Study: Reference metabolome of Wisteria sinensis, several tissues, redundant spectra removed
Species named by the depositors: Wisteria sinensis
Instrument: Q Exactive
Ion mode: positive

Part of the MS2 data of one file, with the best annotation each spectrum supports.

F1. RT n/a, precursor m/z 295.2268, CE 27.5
strong (>30%): 55.055 [C4H7+] 67.055 [C5H7+] 69.071 [C5H9+] 79.055 [C6H7+] 81.071 [C6H9+] 83.086 [C6H11+] 91.055 [C7H7+] 93.071 [C7H9+] 95.086 [C7H11+] 105.070 [C8H9+] 107.086 [C8H11+] 111.081 [C7H11O+] 277.217 [C18H29O2+ loss of H2O] 295.226 [precursor]
medium (5-30%): 55.019 [C3H3O+] 95.050 [C6H7O+] 97.102 [C7H13+] 109.102 [C8H13+] 119.086 [C9H11+] 121.102 [C9H13+] 133.101 [C10H13+] 135.117 [C10H15+]
Interpretation: The ion is C18H31O3+.

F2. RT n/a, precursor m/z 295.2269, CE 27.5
strong (>30%): 55.019 [C3H3O+] 55.055 [C4H7+] 67.055 [C5H7+] 69.071 [C5H9+] 79.055 [C6H7+] 81.071 [C6H9+] 91.055 [C7H7+] 93.070 [C7H9+] 95.086 [C7H11+] 105.070 [C8H9+] 107.086 [C8H11+] 111.081 [C7H11O+] 133.101 [C10H13+] 277.216 [C18H29O2+ loss of H2O] 295.227 [precursor]
medium (5-30%): 71.086 [C5H11+] 83.050 [C5H7O+] 83.086 [C6H11+] 97.102 [C7H13+] 109.102 [C8H13+] 121.101 [C9H13+] 151.112 [C10H15O+]
Interpretation: The ion is C18H31O3+.

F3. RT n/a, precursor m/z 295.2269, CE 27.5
strong (>30%): 55.055 [C4H7+] 67.055 [C5H7+] 69.071 [C5H9+] 79.055 [C6H7+] 81.071 [C6H9+] 83.086 [C6H11+] 91.055 [C7H7+] 93.071 [C7H9+] 95.086 [C7H11+] 105.070 [C8H9+] 107.086 [C8H11+] 109.102 [C8H13+] 277.216 [C18H29O2+ loss of H2O] 295.228 [precursor]
medium (5-30%): 71.086 [C5H11+] 83.050 [C5H7O+] 95.050 [C6H7O+] 97.102 [C7H13+] 119.086 [C9H11+] 121.102 [C9H13+] 125.096 [C8H13O+] 135.117 [C10H15+]
Interpretation: The ion is C18H31O3+.

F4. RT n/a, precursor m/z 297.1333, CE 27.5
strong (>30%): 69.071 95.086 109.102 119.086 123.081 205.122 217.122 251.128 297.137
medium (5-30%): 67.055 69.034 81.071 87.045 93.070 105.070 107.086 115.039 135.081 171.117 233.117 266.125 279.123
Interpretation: Not annotated.

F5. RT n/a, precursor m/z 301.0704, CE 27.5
strong (>30%): 301.071 [precursor]
medium (5-30%): 167.034 [C8H7O4+] 245.081 [C14H13O4+ loss of C2O2] 255.065 [C15H11O4+ loss of CH2O2] 283.060 [C16H11O5+ loss of H2O]
weak (<5%): 105.034 [C7H5O+] 129.034 [C9H5O+] 135.044 [C8H7O2+] 147.044 [C9H7O2+] 157.029 161.023 [C9H5O3+] 163.039 [C9H7O3+] 175.039 [C10H7O3+] 184.052 199.076 [C13H11O2+] 212.047 [C13H8O3+•] 217.086 [C13H13O3+ loss of C3O3] 227.070 [C14H11O3+ loss of C2H2O3] 240.042 [C14H8O4+•] 258.052 [C14H10O5+•] 268.037 273.075 [C15H13O5+ loss of CO]
Interpretation: The ion is C16H13O6+.

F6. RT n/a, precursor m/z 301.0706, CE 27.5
strong (>30%): 163.039 [C9H7O3+] 245.081 [C14H13O4+ loss of C2O2] 301.071 [precursor]
medium (5-30%): 107.049 [C7H7O+] 135.044 [C8H7O2+] 137.023 [C7H5O3+] 147.044 [C9H7O2+] 149.023 [C8H5O3+] 164.047 [C9H8O3+•] 184.052 [C12H8O2+•] 185.060 [C12H9O2+] 203.071 [C12H11O3+ loss of C4H2O3] 212.047 [C13H8O3+•] 213.055 [C13H9O3+ loss of C3H4O3] 217.086 [C13H13O3+ loss of C3O3] 227.070 [C14H11O3+ loss of C2H2O3] 255.065 [C15H11O4+ loss of CH2O2] 257.045 [C14H9O5+ loss of C2H4O] 258.052 272.068 [C15H12O5+•] 273.076 [C15H13O5+ loss of CO] 286.047
Interpretation: The ion is C16H13O6+.

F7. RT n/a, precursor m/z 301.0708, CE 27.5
strong (>30%): 245.081 [C14H13O4+ loss of C2O2] 301.071 [precursor]
medium (5-30%): 91.055 [C7H7+] 107.050 [C7H7O+] 149.023 [C8H5O3+] 157.065 [C11H9O+] 163.039 [C9H7O3+] 184.052 [C12H8O2+•] 185.060 [C12H9O2+] 212.047 213.055 [C13H9O3+ loss of C3H4O3] 229.050 [C13H9O4+ loss of C3H4O2] 241.050 [C14H9O4+ loss of C2H4O2] 258.052 [C14H10O5+•] 273.076 [C15H13O5+ loss of CO] 285.040 [C15H9O6+ loss of CH4] 286.047 [C15H10O6+•]
weak (<5%): 69.034 [C4H5O+] 81.071 137.023 [C7H5O3+] 181.065 [C13H9O+] 227.070 [C14H11O3+ loss of C2H2O3]
Interpretation: The ion is C16H13O6+.

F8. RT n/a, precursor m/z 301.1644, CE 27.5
strong (>30%): 57.034 [C3H5O+] 67.055 [C5H7+] 79.055 [C6H7+] 81.071 [C6H9+] 83.050 [C5H7O+] 91.055 [C7H7+] 93.070 [C7H9+] 95.050 [C6H7O+] 95.086 [C7H11+] 107.050 [C7H7O+] 107.086 [C8H11+] 111.044 [C6H7O2+] 121.101 [C9H13+] 135.117 [C10H15+] 145.101 [C11H13+] 163.112 [C11H15O+] 173.096 [C12H13O+] 181.122 [C11H17O2+] 191.107 [C12H15O2+] 301.165 [precursor]
medium (5-30%): 117.070 [C9H9+] 227.128 [C12H19O4+ loss of C3H6O2]
Interpretation: The ion is C15H25O6+.

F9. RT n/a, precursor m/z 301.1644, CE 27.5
strong (>30%): 57.034 [C3H5O+] 67.055 [C5H7+] 79.055 [C6H7+] 81.071 [C6H9+] 83.050 [C5H7O+] 91.055 [C7H7+] 93.070 [C7H9+] 95.086 [C7H11+] 107.050 [C7H7O+] 107.086 [C8H11+] 111.044 [C6H7O2+] 119.086 [C9H11+] 121.101 [C9H13+] 135.117 [C10H15+] 145.101 [C11H13+] 163.112 [C11H15O+] 173.096 [C12H13O+] 181.122 [C11H17O2+] 191.107 [C12H15O2+] 301.165 [precursor]
medium (5-30%): 55.055 [C4H7+] 95.050 [C6H7O+]
Interpretation: The ion is C15H25O6+.

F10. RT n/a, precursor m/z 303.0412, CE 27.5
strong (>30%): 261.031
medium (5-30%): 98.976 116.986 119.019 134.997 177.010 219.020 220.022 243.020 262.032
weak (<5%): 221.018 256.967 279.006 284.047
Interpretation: No annotation.

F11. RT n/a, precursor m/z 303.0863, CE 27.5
strong (>30%): 123.044 [C7H7O2+] 137.060 [C8H9O2+] 141.055 [C7H9O3+] 165.055 [C9H9O3+] 193.050 [C10H9O4+] 285.076 [C16H13O5+ loss of H2O] 303.086 [precursor]
medium (5-30%): 68.998 [C3HO2+] 81.071 [C6H9+] 95.050 [C6H7O+] 107.050 [C7H7O+] 111.044 [C6H7O2+] 135.044 [C8H7O2+] 139.039 [C7H7O3+] 163.039 [C9H7O3+] 167.034 [C8H7O4+] 197.060 [C13H9O2+] 219.066 [C12H11O4+ loss of C4H4O2] 229.086 [C14H13O3+ loss of C2H2O3] 242.058 257.081 [C15H13O4+ loss of CH2O2] 270.052 [C15H10O5+•]
Interpretation: C16H15O6+; most likely C16H14O6 as [M+H]+. No structure assigned.
Structure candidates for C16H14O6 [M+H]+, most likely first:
COc1cc(O)c2c(c1)OCC(c1ccc(O)cc1O)C2=O 0.18
not listed 0.82

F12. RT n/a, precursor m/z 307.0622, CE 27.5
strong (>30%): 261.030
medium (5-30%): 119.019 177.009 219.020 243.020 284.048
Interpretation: Not annotated.

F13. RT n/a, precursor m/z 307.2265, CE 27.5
strong (>30%): 67.055 [C5H7+] 79.055 [C6H7+] 81.070 [C6H9+] 91.055 [C7H7+] 93.070 [C7H9+] 95.086 [C7H11+] 105.070 [C8H9+] 109.101 [C8H13+] 119.086 [C9H11+] 133.101 [C10H13+] 275.200 [C18H27O2+ loss of CH4O]
medium (5-30%): 55.055 [C4H7+] 69.071 [C5H9+] 107.086 [C8H11+] 117.070 [C9H9+] 121.101 [C9H13+] 131.085 [C10H11+] 145.101 [C11H13+] 147.116 [C11H15+] 149.096 [C10H13O+] 159.116 [C12H15+] 173.133 [C13H17+]
Interpretation: The ion is C19H31O3+.
Structure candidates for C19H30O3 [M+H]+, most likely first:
CCC=CCC1C(=O)C=CC1CCCCCCCC(=O)OC 0.10
not listed 0.90

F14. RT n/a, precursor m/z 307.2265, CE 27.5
strong (>30%): 55.019 [C3H3O+] 67.055 [C5H7+] 69.071 [C5H9+] 79.055 [C6H7+] 81.034 [C5H5O+] 81.071 [C6H9+] 91.055 [C7H7+] 93.070 [C7H9+] 95.086 [C7H11+] 97.065 [C6H9O+] 105.070 [C8H9+] 119.086 [C9H11+] 133.101 [C10H13+] 275.201 [C18H27O2+ loss of CH4O]
medium (5-30%): 53.040 [C4H5+] 55.055 [C4H7+] 95.049 [C6H7O+] 107.050 [C7H7O+] 107.086 [C8H11+] 131.085 [C10H11+] 159.117 [C12H15+] 307.227 [precursor]
Interpretation: The ion is C19H31O3+.
Structure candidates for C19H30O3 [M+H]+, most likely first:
CCC=CCC1C(=O)C=CC1CCCCCCCC(=O)OC 0.10
not listed 0.90

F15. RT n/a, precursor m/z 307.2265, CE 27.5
strong (>30%): 55.055 [C4H7+] 67.055 [C5H7+] 69.071 [C5H9+] 79.055 [C6H7+] 81.071 [C6H9+] 83.086 [C6H11+] 91.055 [C7H7+] 93.070 [C7H9+] 95.086 [C7H11+] 105.070 [C8H9+] 107.086 [C8H11+] 275.201 [C18H27O2+ loss of CH4O] 307.227 [precursor]
medium (5-30%): 55.019 [C3H3O+] 97.065 [C6H9O+] 97.102 [C7H13+] 107.049 [C7H7O+] 109.065 [C7H9O+] 119.086 [C9H11+] 131.086 [C10H11+] 133.101 [C10H13+] 149.096 [C10H13O+]
Interpretation: The ion is C19H31O3+.

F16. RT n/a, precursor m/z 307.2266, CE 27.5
strong (>30%): 67.055 [C5H7+] 79.055 [C6H7+] 81.071 [C6H9+] 91.055 [C7H7+] 93.070 [C7H9+] 105.070 [C8H9+] 119.086 [C9H11+] 275.201 [C18H27O2+ loss of CH4O] 307.227 [precursor]
medium (5-30%): 55.055 [C4H7+] 69.071 [C5H9+] 71.050 [C4H7O+] 95.086 [C7H11+] 107.086 [C8H11+] 109.065 [C7H9O+] 109.102 [C8H13+] 121.101 [C9H13+] 123.081 [C8H11O+] 133.101 [C10H13+] 145.101 [C11H13+] 147.117 [C11H15+] 151.112 [C10H15O+]
Interpretation: The ion is C19H31O3+.
Structure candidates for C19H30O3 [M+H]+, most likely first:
CCC=CCC1C(=O)C=CC1CCCCCCCC(=O)OC 0.10
not listed 0.90

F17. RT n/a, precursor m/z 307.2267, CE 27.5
strong (>30%): 67.055 [C5H7+] 81.071 [C6H9+] 275.201 [C18H27O2+ loss of CH4O] 307.227 [precursor]
medium (5-30%): 55.055 [C4H7+] 69.071 [C5H9+] 79.055 [C6H7+] 91.055 [C7H7+] 93.071 [C7H9+] 95.086 [C7H11+] 105.070 [C8H9+] 107.086 [C8H11+] 109.065 [C7H9O+] 109.102 [C8H13+] 119.086 [C9H11+] 121.065 [C8H9O+] 121.101 [C9H13+] 131.086 [C10H11+] 133.101 [C10H13+] 145.101 [C11H13+] 147.117 [C11H15+] 257.190 [C18H25O+ loss of CH6O2]
Interpretation: The ion is C19H31O3+.
Structure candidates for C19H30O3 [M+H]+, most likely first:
CCC=CCC1C(=O)C=CC1CCCCCCCC(=O)OC 0.10
not listed 0.90

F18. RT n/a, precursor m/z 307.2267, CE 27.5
strong (>30%): 57.034 [C3H5O+] 67.055 [C5H7+] 79.055 [C6H7+] 81.071 [C6H9+] 91.055 [C7H7+] 93.070 [C7H9+] 95.086 [C7H11+] 105.070 [C8H9+] 107.086 [C8H11+] 119.086 [C9H11+] 159.117 [C12H15+] 219.174 [C15H23O+ loss of C4H8O2] 275.201 [C18H27O2+ loss of CH4O] 307.228 [precursor]
medium (5-30%): 55.055 [C4H7+] 69.071 [C5H9+] 109.065 [C7H9O+] 131.086 [C10H11+] 133.101 [C10H13+] 185.133 257.190 [C18H25O+ loss of CH6O2] 289.215
Interpretation: The ion is C19H31O3+.

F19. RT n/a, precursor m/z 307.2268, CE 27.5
strong (>30%): 79.055 [C6H7+] 81.071 [C6H9+] 109.065 [C7H9O+] 275.201 [C18H27O2+ loss of CH4O]
medium (5-30%): 55.055 [C4H7+] 67.055 [C5H7+] 69.071 [C5H9+] 83.086 [C6H11+] 91.055 [C7H7+] 93.070 [C7H9+] 95.050 [C6H7O+] 95.086 [C7H11+] 105.070 [C8H9+] 107.086 [C8H11+] 119.086 [C9H11+] 121.102 [C9H13+] 123.081 [C8H11O+] 131.086 [C10H11+] 133.102 [C10H13+] 145.101 [C11H13+] 147.117 [C11H15+] 307.227 [precursor]
Interpretation: The ion is C19H31O3+.

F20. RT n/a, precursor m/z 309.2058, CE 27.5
strong (>30%): 57.034 [C3H5O+] 67.055 [C5H7+] 85.065 [C5H9O+] 95.050 [C6H7O+] 109.065 [C7H9O+] 113.060 [C6H9O2+] 135.081 [C9H11O+] 291.195 [C18H27O3+ loss of H2O]
medium (5-30%): 69.071 [C5H9+] 79.055 [C6H7+] 81.071 [C6H9+] 91.055 [C7H7+] 93.070 [C7H9+] 95.086 [C7H11+] 105.070 [C8H9+] 107.086 [C8H11+] 131.085 [C10H11+] 145.101 [C11H13+] 217.159 [C15H21O+ loss of C3H8O3] 263.200 [C17H27O2+ loss of CH2O2] 273.185 [C18H25O2+ loss of 2 H2O] 309.206 [precursor]
Interpretation: The ion is C18H29O4+.
Structure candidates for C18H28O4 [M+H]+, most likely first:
9-L1-PhytoP (LMFA02030005), CCC1=C(C=CC(O)CCCCCCCC(=O)O)CCC1=O 0.11
not listed 0.89
